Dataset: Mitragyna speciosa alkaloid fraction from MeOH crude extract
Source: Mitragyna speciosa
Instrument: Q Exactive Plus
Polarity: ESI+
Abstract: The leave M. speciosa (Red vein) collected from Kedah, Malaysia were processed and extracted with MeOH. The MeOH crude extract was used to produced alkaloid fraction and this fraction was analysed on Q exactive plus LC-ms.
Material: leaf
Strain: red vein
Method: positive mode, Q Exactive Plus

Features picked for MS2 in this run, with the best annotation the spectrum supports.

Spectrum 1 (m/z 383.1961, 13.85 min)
large [above 15% of base peak]: 110.0964 [C7H12N+],160.0754 [C10H10NO+],226.1434 [C12H20NO3+],241.1331 [C15H17N2O+],269.1645 [C17H21N2O+],353.1853 [C21H25N2O3+ loss of CH2O]. small [below 15%]: 70.0654 [C4H8N+],108.0808 [C7H10N+],123.0803 [C8H11O+],132.0806 [C9H10N+],138.0548 [C7H8NO2+],144.0805 [C10H10N+],168.1015 [C9H14NO2+],187.0862 [C11H11N2O+],194.1173 [C11H16NO2+],215.1175 [C13H15N2O+],267.1487 [C17H19N2O+],383.1965 [C22H27N2O4+ (precursor)].
ID: Likely formula C22H26N2O4 ([M+H]+, ion C22H27N2O4+).

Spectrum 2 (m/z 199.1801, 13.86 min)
large [above 15% of base peak]: 74.0968 [C4H12N+],100.0758 [C5H10NO+ loss of C6H13N],199.1805 [C11H23N2O+ (precursor)]. small [below 15%]: 72.0447 [C3H6NO+],75.1001,83.0858 [C6H11+],114.0551,117.1024.
ID: Likely formula C11H22N2O ([M+H]+, ion C11H23N2O+).
Ranked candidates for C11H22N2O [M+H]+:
  3-cyclohexyl-1,1-diethylurea, CCN(CC)C(=O)NC1CCCCC1: 0.20
  none of these: 0.80

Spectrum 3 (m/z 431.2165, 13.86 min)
large [above 15% of base peak]: 238.1436 [C13H20NO3+],239.1474,397.2112,398.2193,431.2179 [C23H31N2O6+ (precursor)]. small [below 15%]: 75.0444 [C3H7O2+],115.0390 [C5H7O3+],129.0546 [C6H9O3+],152.0707 [C8H10NO2+],178.0868 [C10H12NO2+],208.1330 [C12H18NO2+],214.1098 [C13H14N2O+•],224.1288 [C12H18NO3+],383.1967 [C22H27N2O4+ loss of CH4O2],399.2250,400.2002,413.2081 [C23H29N2O5+ loss of H2O],414.2137.
ID: The ion is C23H31N2O6+. May be an in-source fragment.
